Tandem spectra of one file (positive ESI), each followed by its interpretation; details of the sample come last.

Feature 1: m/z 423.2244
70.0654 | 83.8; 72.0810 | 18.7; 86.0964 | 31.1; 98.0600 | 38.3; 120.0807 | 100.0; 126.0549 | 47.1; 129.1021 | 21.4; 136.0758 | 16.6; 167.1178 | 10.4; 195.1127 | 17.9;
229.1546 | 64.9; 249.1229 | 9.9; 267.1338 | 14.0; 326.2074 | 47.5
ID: Likely formula C20H30N4O6 ([M+H]+, ion C20H31N4O6+). (p = 0.95). Retention 2.4 min.
Annotated peaks: 70.0654 C4H8N+; 72.0810 C4H10N+; 86.0964 C5H12N+; 98.0600 C5H8NO+; 120.0807 C8H10N+; 126.0549 C6H8NO2+; 129.1021 C6H13N2O+; 136.0758 C8H10NO+; 167.1178 C9H15N2O+; 195.1127 C10H15N2O2+; 229.1546 C11H21N2O3+; 249.1229 C13H17N2O3+; 267.1338 C13H19N2O4+; 326.2074 C16H28N3O4+

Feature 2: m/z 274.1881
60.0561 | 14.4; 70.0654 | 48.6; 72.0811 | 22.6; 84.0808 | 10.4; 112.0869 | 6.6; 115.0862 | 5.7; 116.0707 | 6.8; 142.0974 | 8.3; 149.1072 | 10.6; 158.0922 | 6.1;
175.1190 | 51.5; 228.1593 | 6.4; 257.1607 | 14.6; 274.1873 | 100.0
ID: Likely formula C11H23N5O3 ([M+H]+, ion C11H24N5O3+). (p = 0.94). Retention 2.4 min.
Annotated peaks: 70.0654 C4H8N+; 72.0811 C4H10N+; 84.0808 C5H10N+; 112.0869 C5H10N3+; 115.0862 C5H11N2O+; 116.0707 C5H10NO2+; 142.0974 C6H12N3O+; 149.1072 C9H13N2+; 158.0922 C6H12N3O2+; 175.1190 C6H15N4O2+; 257.1607 C11H21N4O3+; 274.1873 precursor

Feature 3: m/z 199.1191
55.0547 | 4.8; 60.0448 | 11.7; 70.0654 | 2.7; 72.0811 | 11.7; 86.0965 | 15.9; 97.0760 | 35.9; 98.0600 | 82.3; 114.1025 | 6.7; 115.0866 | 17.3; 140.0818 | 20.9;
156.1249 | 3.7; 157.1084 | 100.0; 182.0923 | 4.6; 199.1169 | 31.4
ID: Likely formula C8H14N4O2 ([M+H]+, ion C8H15N4O2+). (p = 0.71). Retention 2.4 min.
Annotated peaks: 55.0547 C4H7+; 60.0448 C2H6NO+; 72.0811 C4H10N+; 86.0965 C5H12N+; 97.0760 C5H9N2+; 98.0600 C5H8NO+; 114.1025 C5H12N3+; 115.0866 C5H11N2O+; 140.0818 C6H10N3O+; 157.1084 C6H13N4O+; 182.0923 C8H12N3O2+; 199.1169 precursor

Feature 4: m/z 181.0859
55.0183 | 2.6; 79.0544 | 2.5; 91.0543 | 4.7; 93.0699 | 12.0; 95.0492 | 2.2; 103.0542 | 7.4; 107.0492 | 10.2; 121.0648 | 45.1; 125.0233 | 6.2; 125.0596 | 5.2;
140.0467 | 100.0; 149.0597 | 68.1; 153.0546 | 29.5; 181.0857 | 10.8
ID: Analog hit: 4-Allyl-2,6-dimethoxyphenol | C=CCc1cc(OC)c(O)c(OC)c1 | [M+H]+ | delta -14.0157 | -CH2. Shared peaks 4, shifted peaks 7. That gives C10H12O3 ([M+H]+). Suggests one CH2 fewer (demethylated form or lower homolog). Retention 2.5 min.
Annotated peaks: 55.0183 C3H3O+; 79.0544 C6H7+; 91.0543 C7H7+; 95.0492 C6H7O+; 103.0542 C8H7+; 107.0492 C7H7O+; 121.0648 C8H9O+; 125.0233 C6H5O3+; 125.0596 C7H9O2+; 140.0467 C7H8O3+•; 149.0597 C9H9O2+; 153.0546 C8H9O3+; 181.0857 precursor

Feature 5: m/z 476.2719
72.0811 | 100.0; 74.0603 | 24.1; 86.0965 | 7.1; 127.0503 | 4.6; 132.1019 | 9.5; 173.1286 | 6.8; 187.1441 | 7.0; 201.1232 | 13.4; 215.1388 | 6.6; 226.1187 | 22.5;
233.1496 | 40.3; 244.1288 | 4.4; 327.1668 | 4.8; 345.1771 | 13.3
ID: Likely formula C20H37N5O8 ([M+H]+, ion C20H38N5O8+). (p = 0.99). Retention 2.5 min.
Annotated peaks: 72.0811 C4H10N+; 74.0603 C3H8NO+; 86.0965 C5H12N+; 127.0503 C5H7N2O2+; 132.1019 C6H14NO2+; 173.1286 C8H17N2O2+; 187.1441 C9H19N2O2+; 201.1232 C9H17N2O3+; 215.1388 C10H19N2O3+; 226.1187 C10H16N3O3+; 233.1496 C10H21N2O4+; 244.1288 C10H18N3O4+; 327.1668 C14H23N4O5+; 345.1771 C14H25N4O6+
Candidates for C20H37N5O8 [M+H]+, with the chance of each: CC(C)CC(NC(=O)C(NC(=O)C(NC(=O)C(CO)NC(=O)CN)C(C)C)C(C)O)C(=O)O (in silico): 10%; something else: 90%

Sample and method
Source given for the study: environmental samples
MS platform: Q Exactive
Sample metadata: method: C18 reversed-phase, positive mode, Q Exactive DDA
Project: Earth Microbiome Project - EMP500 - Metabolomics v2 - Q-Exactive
Tags: Earth Microbiome Project, Sequencing, Soil, Sediment, Animal, Water
